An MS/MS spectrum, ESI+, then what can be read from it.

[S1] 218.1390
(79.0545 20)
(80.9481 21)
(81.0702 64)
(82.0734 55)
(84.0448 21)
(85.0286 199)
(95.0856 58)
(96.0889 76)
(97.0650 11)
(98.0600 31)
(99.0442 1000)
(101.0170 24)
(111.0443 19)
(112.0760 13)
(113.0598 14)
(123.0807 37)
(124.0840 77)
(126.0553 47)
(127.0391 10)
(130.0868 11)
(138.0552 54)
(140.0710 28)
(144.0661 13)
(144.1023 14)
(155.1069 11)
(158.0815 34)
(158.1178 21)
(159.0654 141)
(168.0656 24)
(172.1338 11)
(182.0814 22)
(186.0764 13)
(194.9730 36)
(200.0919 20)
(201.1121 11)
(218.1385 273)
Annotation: Ion formula C10H20NO4+; adduct and structure open. Observed at 42 s.
Assigned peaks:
- m/z 81.0702 C6H9+
- m/z 85.0286 C4H5O2+
- m/z 95.0856 C7H11+
- m/z 99.0442 C5H7O2+
- m/z 138.0552 C7H8NO2+
- m/z 159.0654 C7H11O4+
- m/z 218.1385 C10H20NO4+ (precursor)

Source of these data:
Source given for the study: Ocean Environmental Samples
Mass spectrometer: Q Exactive
This injection: method: Q Exactive
Dataset: 220420 EcoHABMBARI0421 EnvMetabOrbi
